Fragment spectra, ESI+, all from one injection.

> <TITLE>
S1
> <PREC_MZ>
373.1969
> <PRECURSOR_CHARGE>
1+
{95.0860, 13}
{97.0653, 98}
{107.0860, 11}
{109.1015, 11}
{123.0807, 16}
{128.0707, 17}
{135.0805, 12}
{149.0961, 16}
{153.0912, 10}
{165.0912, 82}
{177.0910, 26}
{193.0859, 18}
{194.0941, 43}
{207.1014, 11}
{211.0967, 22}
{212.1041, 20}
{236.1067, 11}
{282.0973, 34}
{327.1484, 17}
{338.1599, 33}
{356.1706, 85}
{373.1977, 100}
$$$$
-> Precursor ion composition C17H29N2O7+; no structure assigned. RT 9.8 min.
Peak formulas, by exact mass: 373.1977 = precursor | 356.1706 = C17H26NO7+ | 338.1599 = C17H24NO6+ | 212.1041 = C11H16O4+• | 211.0967 = C11H15O4+ | 207.1014 = C12H15O3+ | 194.0941 = C11H14O3+• | 193.0859 = C11H13O3+ | 177.0910 = C11H13O2+ | 165.0912 = C10H13O2+ | 153.0912 = C9H13O2+ | 149.0961 = C10H13O+ | 135.0805 = C9H11O+ | 128.0707 = C6H10NO2+ | 109.1015 = C8H13+ | 107.0860 = C8H11+ | 97.0653 = C6H9O+ | 95.0860 = C7H11+

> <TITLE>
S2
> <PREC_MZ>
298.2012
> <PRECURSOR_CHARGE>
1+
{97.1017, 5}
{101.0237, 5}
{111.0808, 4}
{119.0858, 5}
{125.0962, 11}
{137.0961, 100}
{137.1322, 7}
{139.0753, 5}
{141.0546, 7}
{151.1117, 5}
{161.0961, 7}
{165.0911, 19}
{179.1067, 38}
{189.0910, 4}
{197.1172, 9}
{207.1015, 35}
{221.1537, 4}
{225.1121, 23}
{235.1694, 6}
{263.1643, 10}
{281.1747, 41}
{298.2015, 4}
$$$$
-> C16H28NO4+; most likely C16H24O4 as [M+NH4]+. No structure assigned. RT 9.8 min.
Peak formulas, by exact mass: 298.2015 = precursor | 281.1747 = C16H25O4+ | 263.1643 = C16H23O3+ | 235.1694 = C15H23O2+ | 225.1121 = C12H17O4+ | 197.1172 = C11H17O3+ | 179.1067 = C11H15O2+ | 165.0911 = C10H13O2+ | 161.0961 = C11H13O+ | 151.1117 = C10H15O+ | 141.0546 = C7H9O3+ | 139.0753 = C8H11O2+ | 137.1322 = C10H17+ | 125.0962 = C8H13O+ | 119.0858 = C9H11+ | 101.0237 = C4H5O3+ | 97.1017 = C7H13+

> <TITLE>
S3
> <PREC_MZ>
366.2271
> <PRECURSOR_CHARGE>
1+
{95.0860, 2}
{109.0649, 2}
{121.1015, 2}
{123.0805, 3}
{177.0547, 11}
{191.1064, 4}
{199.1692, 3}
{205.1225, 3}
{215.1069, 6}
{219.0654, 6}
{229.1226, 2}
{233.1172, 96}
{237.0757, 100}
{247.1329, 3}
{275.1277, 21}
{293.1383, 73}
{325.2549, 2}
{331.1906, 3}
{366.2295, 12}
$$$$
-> C20H32NO5+; most likely C20H28O5 as [M+NH4]+. No structure assigned. RT 9.8 min.
Peak formulas, by exact mass: 366.2295 = precursor | 293.1383 = C16H21O5+ | 237.0757 = C12H13O5+ | 233.1172 = C14H17O3+ | 177.0547 = C10H9O3+

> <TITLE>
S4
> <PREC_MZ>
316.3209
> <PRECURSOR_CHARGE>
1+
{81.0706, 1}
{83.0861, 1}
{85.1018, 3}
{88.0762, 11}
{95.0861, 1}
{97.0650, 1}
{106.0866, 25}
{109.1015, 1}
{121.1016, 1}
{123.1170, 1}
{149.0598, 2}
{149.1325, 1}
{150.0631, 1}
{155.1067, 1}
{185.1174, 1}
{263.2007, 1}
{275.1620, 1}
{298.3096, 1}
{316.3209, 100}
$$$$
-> Ion formula C19H42NO2+; adduct and structure open. RT 9.8 min.
Peak formulas, by exact mass: 316.3209 = precursor | 149.1325 = C11H17+ | 123.1170 = C9H15+ | 109.1015 = C8H13+ | 95.0861 = C7H11+ | 85.1018 = C6H13+

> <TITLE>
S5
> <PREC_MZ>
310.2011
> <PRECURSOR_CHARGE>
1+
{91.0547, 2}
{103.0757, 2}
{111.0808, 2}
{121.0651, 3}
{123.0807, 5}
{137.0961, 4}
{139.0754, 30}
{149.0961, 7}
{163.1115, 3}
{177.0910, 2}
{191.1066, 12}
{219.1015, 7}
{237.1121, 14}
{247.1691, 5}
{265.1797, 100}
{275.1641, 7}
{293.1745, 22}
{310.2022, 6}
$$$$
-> Ion formula C17H28NO4+; adduct and structure open. RT 9.9 min.
Peak formulas, by exact mass: 310.2022 = precursor | 275.1641 = C17H23O3+ | 265.1797 = C16H25O3+ | 247.1691 = C16H23O2+ | 237.1121 = C13H17O4+ | 191.1066 = C12H15O2+ | 149.0961 = C10H13O+ | 139.0754 = C8H11O2+

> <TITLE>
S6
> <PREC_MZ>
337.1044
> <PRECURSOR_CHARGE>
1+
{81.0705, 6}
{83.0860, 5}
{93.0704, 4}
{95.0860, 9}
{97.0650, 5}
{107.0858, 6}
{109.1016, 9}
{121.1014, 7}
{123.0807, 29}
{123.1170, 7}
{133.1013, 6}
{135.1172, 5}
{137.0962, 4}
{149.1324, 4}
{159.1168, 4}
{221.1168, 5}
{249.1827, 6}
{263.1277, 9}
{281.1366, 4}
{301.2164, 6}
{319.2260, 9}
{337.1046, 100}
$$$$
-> C18H18NaO5+; most likely C18H18O5 as [M+Na]+. No structure assigned. RT 9.9 min.
Peak formulas, by exact mass: 337.1046 = precursor | 159.1168 = C12H15+ | 135.1172 = C10H15+ | 133.1013 = C10H13+ | 109.1016 = C8H13+ | 107.0858 = C8H11+ | 97.0650 = C6H9O+ | 95.0860 = C7H11+ | 93.0704 = C7H9+ | 83.0860 = C6H11+ | 81.0705 = C6H9+

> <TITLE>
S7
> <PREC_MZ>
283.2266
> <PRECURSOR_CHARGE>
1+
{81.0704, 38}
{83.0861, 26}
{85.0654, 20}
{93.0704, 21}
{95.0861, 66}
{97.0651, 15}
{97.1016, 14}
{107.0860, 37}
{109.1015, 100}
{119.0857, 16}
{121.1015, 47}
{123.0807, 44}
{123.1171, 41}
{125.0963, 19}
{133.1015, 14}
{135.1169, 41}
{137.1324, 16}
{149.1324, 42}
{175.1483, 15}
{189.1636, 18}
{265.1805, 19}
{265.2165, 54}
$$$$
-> Ion formula C17H31O3+; adduct and structure open. RT 9.9 min.
Peak formulas, by exact mass: 265.2165 = C17H29O2+ | 189.1636 = C14H21+ | 149.1324 = C11H17+ | 137.1324 = C10H17+ | 135.1169 = C10H15+ | 133.1015 = C10H13+ | 125.0963 = C8H13O+ | 123.1171 = C9H15+ | 119.0857 = C9H11+ | 109.1015 = C8H13+ | 107.0860 = C8H11+ | 97.1016 = C7H13+ | 97.0651 = C6H9O+ | 95.0861 = C7H11+ | 93.0704 = C7H9+ | 85.0654 = C5H9O+ | 83.0861 = C6H11+ | 81.0704 = C6H9+

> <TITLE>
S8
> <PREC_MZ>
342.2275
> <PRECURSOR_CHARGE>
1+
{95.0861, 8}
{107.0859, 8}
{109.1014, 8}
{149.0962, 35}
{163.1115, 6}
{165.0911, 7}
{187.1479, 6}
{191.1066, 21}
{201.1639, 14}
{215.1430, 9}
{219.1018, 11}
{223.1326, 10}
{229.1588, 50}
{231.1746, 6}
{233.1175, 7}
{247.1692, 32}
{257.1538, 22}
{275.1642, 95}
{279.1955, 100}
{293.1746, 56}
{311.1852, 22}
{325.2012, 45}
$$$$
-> Ion formula C18H32NO5+; adduct and structure open. RT 9.9 min.
Peak formulas, by exact mass: 325.2012 = C18H29O5+ | 311.1852 = C17H27O5+ | 293.1746 = C17H25O4+ | 279.1955 = C17H27O3+ | 275.1642 = C17H23O3+ | 257.1538 = C17H21O2+ | 247.1692 = C16H23O2+ | 231.1746 = C16H23O+ | 229.1588 = C16H21O+ | 215.1430 = C15H19O+ | 201.1639 = C15H21+ | 187.1479 = C14H19+ | 165.0911 = C10H13O2+ | 163.1115 = C11H15O+ | 149.0962 = C10H13O+ | 109.1014 = C8H13+ | 107.0859 = C8H11+ | 95.0861 = C7H11+

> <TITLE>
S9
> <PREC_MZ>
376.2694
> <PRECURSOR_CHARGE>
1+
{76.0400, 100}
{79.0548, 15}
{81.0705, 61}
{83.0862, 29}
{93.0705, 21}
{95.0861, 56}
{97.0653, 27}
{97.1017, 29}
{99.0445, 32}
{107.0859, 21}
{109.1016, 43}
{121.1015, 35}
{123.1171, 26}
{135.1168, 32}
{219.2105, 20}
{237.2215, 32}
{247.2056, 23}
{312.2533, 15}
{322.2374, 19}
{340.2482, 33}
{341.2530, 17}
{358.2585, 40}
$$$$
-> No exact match. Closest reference: 3-hydroxyhexadecanoyl glycine, CCCCCCCCCCCCCC(O)CC(=O)NCC(=O)O ([M+H]+ 330.2639), shifted by +46.0055 (+CH2O2). So [M+H]+ of C19H37NO6. The scaffold is a hypothesis. RT 10.0 min.
Peak formulas, by exact mass: 312.2533 = C18H34NO3+ | 237.2215 = C16H29O+ | 219.2105 = C16H27+ | 135.1168 = C10H15+ | 123.1171 = C9H15+ | 109.1016 = C8H13+ | 107.0859 = C8H11+ | 97.1017 = C7H13+ | 97.0653 = C6H9O+ | 95.0861 = C7H11+ | 93.0705 = C7H9+ | 83.0862 = C6H11+ | 81.0705 = C6H9+ | 79.0548 = C6H7+ | 76.0400 = C2H6NO2+

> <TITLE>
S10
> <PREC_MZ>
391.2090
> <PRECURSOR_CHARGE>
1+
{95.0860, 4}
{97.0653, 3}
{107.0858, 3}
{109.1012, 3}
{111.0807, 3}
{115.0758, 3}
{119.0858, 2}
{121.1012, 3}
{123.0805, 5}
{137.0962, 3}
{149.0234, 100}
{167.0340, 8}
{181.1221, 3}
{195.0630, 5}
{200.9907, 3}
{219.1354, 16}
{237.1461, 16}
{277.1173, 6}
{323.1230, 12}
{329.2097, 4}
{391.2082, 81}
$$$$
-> C20H32NaO6+; most likely C20H32O6 as [M+Na]+. No structure assigned. RT 10.0 min.
Peak formulas, by exact mass: 391.2082 = precursor | 237.1461 = C12H22NaO3+ | 219.1354 = C12H20NaO2+ | 195.0630 = C8H12NaO4+ | 167.0340 = C8H7O4+ | 149.0234 = C8H5O3+ | 95.0860 = C7H11+

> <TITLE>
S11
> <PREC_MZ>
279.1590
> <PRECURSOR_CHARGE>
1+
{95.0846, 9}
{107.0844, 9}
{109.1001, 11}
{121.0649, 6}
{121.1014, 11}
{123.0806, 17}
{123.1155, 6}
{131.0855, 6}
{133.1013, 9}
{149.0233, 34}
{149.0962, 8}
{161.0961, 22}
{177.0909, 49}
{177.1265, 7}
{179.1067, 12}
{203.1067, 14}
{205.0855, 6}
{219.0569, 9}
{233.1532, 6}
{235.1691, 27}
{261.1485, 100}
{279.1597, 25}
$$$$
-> C16H23O4+; most likely C16H22O4 as [M+H]+. No structure assigned. RT 10.1 min.
Peak formulas, by exact mass: 279.1597 = precursor | 261.1485 = C16H21O3+ | 235.1691 = C15H23O2+ | 203.1067 = C13H15O2+ | 179.1067 = C11H15O2+ | 177.0909 = C11H13O2+ | 161.0961 = C11H13O+ | 149.0962 = C10H13O+ | 149.0233 = C8H5O3+ | 133.1013 = C10H13+ | 131.0855 = C10H11+ | 121.0649 = C8H9O+

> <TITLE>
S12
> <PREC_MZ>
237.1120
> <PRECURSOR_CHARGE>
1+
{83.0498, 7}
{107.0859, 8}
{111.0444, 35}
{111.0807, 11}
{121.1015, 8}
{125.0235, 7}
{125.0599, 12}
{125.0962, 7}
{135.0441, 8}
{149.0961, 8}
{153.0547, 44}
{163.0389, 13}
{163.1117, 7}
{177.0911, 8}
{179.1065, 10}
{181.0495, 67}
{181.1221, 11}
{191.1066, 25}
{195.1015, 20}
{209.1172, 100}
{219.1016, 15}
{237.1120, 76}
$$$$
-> Ion formula C13H17O4+; adduct and structure open. RT 10.1 min.
Peak formulas, by exact mass: 237.1120 = precursor | 219.1016 = C13H15O3+ | 209.1172 = C12H17O3+ | 195.1015 = C11H15O3+ | 191.1066 = C12H15O2+ | 181.1221 = C11H17O2+ | 181.0495 = C9H9O4+ | 179.1065 = C11H15O2+ | 177.0911 = C11H13O2+ | 163.1117 = C11H15O+ | 163.0389 = C9H7O3+ | 153.0547 = C8H9O3+ | 149.0961 = C10H13O+ | 135.0441 = C8H7O2+ | 125.0962 = C8H13O+ | 125.0599 = C7H9O2+ | 125.0235 = C6H5O3+ | 111.0807 = C7H11O+ | 111.0444 = C6H7O2+ | 107.0859 = C8H11+ | 83.0498 = C5H7O+

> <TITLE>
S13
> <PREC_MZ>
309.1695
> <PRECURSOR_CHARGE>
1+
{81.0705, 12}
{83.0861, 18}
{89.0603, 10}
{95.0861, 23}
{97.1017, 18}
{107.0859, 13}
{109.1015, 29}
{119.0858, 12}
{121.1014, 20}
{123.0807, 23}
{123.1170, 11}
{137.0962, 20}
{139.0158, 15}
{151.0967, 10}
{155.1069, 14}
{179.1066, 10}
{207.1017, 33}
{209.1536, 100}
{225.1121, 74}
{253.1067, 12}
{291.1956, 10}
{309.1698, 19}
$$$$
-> Ion formula C17H25O5+; adduct and structure open. RT 10.1 min.
Peak formulas, by exact mass: 309.1698 = precursor | 225.1121 = C12H17O4+ | 209.1536 = C13H21O2+ | 207.1017 = C12H15O3+ | 179.1066 = C11H15O2+ | 155.1069 = C9H15O2+ | 151.0967 = C6H15O4+ | 123.1170 = C9H15+ | 119.0858 = C9H11+ | 109.1015 = C8H13+ | 107.0859 = C8H11+ | 97.1017 = C7H13+ | 95.0861 = C7H11+ | 83.0861 = C6H11+ | 81.0705 = C6H9+

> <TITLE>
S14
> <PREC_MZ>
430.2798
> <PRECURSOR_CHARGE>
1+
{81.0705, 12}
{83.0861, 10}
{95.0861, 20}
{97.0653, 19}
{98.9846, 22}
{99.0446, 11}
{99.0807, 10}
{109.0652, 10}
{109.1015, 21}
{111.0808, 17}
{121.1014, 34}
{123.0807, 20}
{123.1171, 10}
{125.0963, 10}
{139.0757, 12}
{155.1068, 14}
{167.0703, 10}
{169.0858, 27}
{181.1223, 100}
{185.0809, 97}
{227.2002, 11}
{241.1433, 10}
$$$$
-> C22H40NO7+; most likely C22H36O7 as [M+NH4]+. No structure assigned. RT 10.1 min.
Peak formulas, by exact mass: 241.1433 = C13H21O4+ | 185.0809 = C9H13O4+ | 181.1223 = C11H17O2+ | 169.0858 = C9H13O3+ | 167.0703 = C9H11O3+ | 155.1068 = C9H15O2+ | 139.0757 = C8H11O2+ | 125.0963 = C8H13O+ | 123.1171 = C9H15+ | 111.0808 = C7H11O+ | 109.1015 = C8H13+ | 109.0652 = C7H9O+ | 99.0807 = C6H11O+ | 99.0446 = C5H7O2+ | 97.0653 = C6H9O+ | 95.0861 = C7H11+ | 83.0861 = C6H11+ | 81.0705 = C6H9+

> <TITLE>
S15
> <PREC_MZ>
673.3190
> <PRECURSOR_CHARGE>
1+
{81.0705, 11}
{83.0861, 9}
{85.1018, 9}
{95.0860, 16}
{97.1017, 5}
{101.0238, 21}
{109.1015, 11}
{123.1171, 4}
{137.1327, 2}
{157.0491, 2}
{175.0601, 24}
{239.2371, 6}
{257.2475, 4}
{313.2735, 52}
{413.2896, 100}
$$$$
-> Lipid PI 20:1;O2 (C29H53O15P, [M+H]+); chains and positions are not fixed. RT 10.1 min.
Peak formulas, by exact mass: 413.2896 = C23H41O6+ | 257.2475 = C16H33O2+ | 239.2371 = C16H31O+ | 175.0601 = C7H11O5+ | 123.1171 = C9H15+ | 109.1015 = C8H13+ | 101.0238 = C4H5O3+ | 97.1017 = C7H13+ | 95.0860 = C7H11+ | 85.1018 = C6H13+ | 83.0861 = C6H11+ | 81.0705 = C6H9+

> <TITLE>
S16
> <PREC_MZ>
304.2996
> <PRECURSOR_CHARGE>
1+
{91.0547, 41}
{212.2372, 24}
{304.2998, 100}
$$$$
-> Ion formula C21H38N+; adduct and structure open. Class: Benzene and substituted derivatives. RT 10.1 min.
Peak formulas, by exact mass: 304.2998 = precursor | 212.2372 = C14H30N+ | 91.0547 = C7H7+

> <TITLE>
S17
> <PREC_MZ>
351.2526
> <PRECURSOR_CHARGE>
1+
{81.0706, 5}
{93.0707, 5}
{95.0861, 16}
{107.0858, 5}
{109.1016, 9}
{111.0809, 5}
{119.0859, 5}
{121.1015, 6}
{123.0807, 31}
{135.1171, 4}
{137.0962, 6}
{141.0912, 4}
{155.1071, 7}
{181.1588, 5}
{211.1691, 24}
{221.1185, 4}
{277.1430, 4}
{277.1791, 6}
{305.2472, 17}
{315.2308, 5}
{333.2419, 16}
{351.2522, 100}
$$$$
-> Ion formula C21H35O4+; adduct and structure open. RT 10.1 min.
Peak formulas, by exact mass: 351.2522 = precursor | 221.1185 = C13H17O3+ | 211.1691 = C13H23O2+ | 181.1588 = C12H21O+ | 155.1071 = C9H15O2+ | 141.0912 = C8H13O2+ | 135.1171 = C10H15+ | 119.0859 = C9H11+ | 111.0809 = C7H11O+ | 109.1016 = C8H13+ | 107.0858 = C8H11+ | 95.0861 = C7H11+ | 93.0707 = C7H9+ | 81.0706 = C6H9+

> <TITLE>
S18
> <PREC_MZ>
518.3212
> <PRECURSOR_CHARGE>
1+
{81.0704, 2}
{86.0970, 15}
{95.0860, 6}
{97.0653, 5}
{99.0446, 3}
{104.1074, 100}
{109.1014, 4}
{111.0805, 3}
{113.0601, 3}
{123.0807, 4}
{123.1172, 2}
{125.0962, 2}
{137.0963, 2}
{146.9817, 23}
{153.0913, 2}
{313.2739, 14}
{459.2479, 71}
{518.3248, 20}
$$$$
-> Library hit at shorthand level: LPC 16:0 | C24H50NO7P | [M+Na]+. (lysophosphatidylcholine). RT 10.2 min.
Peak formulas, by exact mass: 518.3248 = precursor | 313.2739 = C19H37O3+ | 146.9817 = C2H5NaO4P+ | 109.1014 = C8H13+ | 104.1074 = C5H14NO+ | 95.0860 = C7H11+ | 86.0970 = C5H12N+ | 81.0704 = C6H9+

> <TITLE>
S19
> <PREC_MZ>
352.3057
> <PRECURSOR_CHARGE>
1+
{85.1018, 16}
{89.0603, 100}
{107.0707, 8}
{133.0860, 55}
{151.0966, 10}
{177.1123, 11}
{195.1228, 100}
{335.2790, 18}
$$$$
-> C18H42NO5+; most likely C18H38O5 as [M+NH4]+. No structure assigned. Class: Organooxygen compounds. RT 10.3 min.
Structure candidates for C18H38O5 [M+NH4]+, most likely first: 0.37 2-[2-[2-(2-decoxyethoxy)ethoxy]ethoxy]ethanol, CCCCCCCCCCOCCOCCOCCOCCO | 0.05 2-[2-[2-[2-(8-methylnonoxy)ethoxy]ethoxy]ethoxy]ethanol, CC(C)CCCCCCCOCCOCCOCCOCCO | 0.58 something else
Peak formulas, by exact mass: 195.1228 = C8H19O5+ | 151.0966 = C6H15O4+ | 107.0707 = C4H11O3+ | 85.1018 = C6H13+

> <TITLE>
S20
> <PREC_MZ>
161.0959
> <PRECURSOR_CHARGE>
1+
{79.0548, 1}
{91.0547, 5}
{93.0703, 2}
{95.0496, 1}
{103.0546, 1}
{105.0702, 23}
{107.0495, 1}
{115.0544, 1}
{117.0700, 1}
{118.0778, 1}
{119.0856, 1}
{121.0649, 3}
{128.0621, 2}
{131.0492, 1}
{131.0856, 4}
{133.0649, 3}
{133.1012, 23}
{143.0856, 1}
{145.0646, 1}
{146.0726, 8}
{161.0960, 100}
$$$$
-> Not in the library, but it fragments like 4-Phenyl-3-buten-2-one (CC(=O)C=Cc1ccccc1) offset by +14.0157 = +CH2. That gives C11H12O ([M+H]+). Suggests one more CH2 (methylated form or homolog). The formula is firmer than the structure. RT 10.3 min.
Peak formulas, by exact mass: 161.0960 = precursor | 146.0726 = C10H10O+• | 145.0646 = C10H9O+ | 143.0856 = C11H11+ | 133.1012 = C10H13+ | 131.0856 = C10H11+ | 131.0492 = C9H7O+ | 121.0649 = C8H9O+ | 119.0856 = C9H11+ | 117.0700 = C9H9+ | 115.0544 = C9H7+ | 107.0495 = C7H7O+ | 105.0702 = C8H9+ | 103.0546 = C8H7+ | 95.0496 = C6H7O+ | 93.0703 = C7H9+ | 91.0547 = C7H7+ | 79.0548 = C6H7+

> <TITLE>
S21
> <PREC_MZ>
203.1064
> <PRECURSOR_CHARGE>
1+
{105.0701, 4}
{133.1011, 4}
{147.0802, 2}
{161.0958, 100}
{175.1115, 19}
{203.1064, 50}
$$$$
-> Ion formula C13H15O2+; adduct and structure open. RT 10.3 min.
Peak formulas, by exact mass: 203.1064 = precursor | 175.1115 = C12H15O+ | 161.0958 = C11H13O+

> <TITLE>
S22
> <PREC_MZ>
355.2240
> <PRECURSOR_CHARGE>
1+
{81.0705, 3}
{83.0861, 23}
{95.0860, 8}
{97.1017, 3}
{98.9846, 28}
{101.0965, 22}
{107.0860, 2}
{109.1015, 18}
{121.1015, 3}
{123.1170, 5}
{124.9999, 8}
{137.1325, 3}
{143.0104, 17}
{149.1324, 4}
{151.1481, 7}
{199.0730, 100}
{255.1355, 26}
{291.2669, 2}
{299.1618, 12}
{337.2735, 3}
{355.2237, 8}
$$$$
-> C16H36O6P+; most likely C16H35O6P as [M+H]+. No structure assigned. Class: Organic phosphoric acids and derivatives. RT 10.3 min.
Structure candidates for C16H35O6P [M+H]+, most likely first: 0.22 CCCCOCCOP(=O)(OCCCC)OCCOCCCC (in silico) | 0.78 something else
Peak formulas, by exact mass: 355.2237 = precursor | 299.1618 = C12H28O6P+ | 255.1355 = C10H24O5P+ | 199.0730 = C6H16O5P+ | 151.1481 = C11H19+ | 143.0104 = C2H8O5P+ | 124.9999 = C2H6O4P+ | 123.1170 = C9H15+ | 109.1015 = C8H13+ | 101.0965 = C6H13O+ | 98.9846 = H4O4P+ | 95.0860 = C7H11+ | 83.0861 = C6H11+

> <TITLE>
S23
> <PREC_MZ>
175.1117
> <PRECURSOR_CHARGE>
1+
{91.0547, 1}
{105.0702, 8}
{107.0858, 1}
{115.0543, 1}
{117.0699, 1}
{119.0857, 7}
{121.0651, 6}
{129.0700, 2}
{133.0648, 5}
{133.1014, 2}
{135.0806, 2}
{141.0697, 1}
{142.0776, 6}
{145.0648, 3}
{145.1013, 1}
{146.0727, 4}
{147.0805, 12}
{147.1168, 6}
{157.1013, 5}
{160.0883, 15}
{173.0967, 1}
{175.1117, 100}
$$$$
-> Ion formula C12H15O+; adduct and structure open. RT 10.3 min.
Peak formulas, by exact mass: 175.1117 = precursor | 160.0883 = C11H12O+• | 157.1013 = C12H13+ | 147.1168 = C11H15+ | 147.0805 = C10H11O+ | 146.0727 = C10H10O+• | 145.1013 = C11H13+ | 145.0648 = C10H9O+ | 142.0776 = C11H10+• | 141.0697 = C11H9+ | 135.0806 = C9H11O+ | 133.1014 = C10H13+ | 133.0648 = C9H9O+ | 129.0700 = C10H9+ | 121.0651 = C8H9O+ | 119.0857 = C9H11+ | 117.0699 = C9H9+ | 115.0543 = C9H7+ | 105.0702 = C8H9+ | 91.0547 = C7H7+

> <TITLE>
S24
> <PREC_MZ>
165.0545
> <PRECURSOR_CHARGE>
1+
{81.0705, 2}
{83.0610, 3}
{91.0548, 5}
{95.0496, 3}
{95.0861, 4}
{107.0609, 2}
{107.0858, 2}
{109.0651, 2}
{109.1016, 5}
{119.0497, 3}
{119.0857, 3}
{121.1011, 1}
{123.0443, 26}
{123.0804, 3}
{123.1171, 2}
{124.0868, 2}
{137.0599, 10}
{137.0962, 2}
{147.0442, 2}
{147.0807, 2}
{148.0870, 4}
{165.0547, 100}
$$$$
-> Ion formula C9H9O3+; adduct and structure open. RT 10.3 min.
Peak formulas, by exact mass: 165.0547 = precursor | 147.0442 = C9H7O2+ | 137.0599 = C8H9O2+ | 123.0443 = C7H7O2+ | 119.0497 = C8H7O+ | 109.0651 = C7H9O+ | 95.0496 = C6H7O+ | 91.0548 = C7H7+ | 81.0705 = C6H9+

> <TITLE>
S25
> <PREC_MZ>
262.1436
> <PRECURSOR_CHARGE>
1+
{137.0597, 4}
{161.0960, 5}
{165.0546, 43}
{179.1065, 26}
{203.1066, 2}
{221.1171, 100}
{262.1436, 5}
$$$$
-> Ion formula C15H20NO3+; adduct and structure open. RT 10.3 min.
Peak formulas, by exact mass: 262.1436 = precursor | 221.1171 = C13H17O3+ | 179.1065 = C11H15O2+ | 165.0546 = C9H9O3+ | 161.0960 = C11H13O+ | 137.0597 = C8H9O2+

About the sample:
Mass spectrometer: Q Exactive
Run details: run type: blank; method: positive mode
Dataset: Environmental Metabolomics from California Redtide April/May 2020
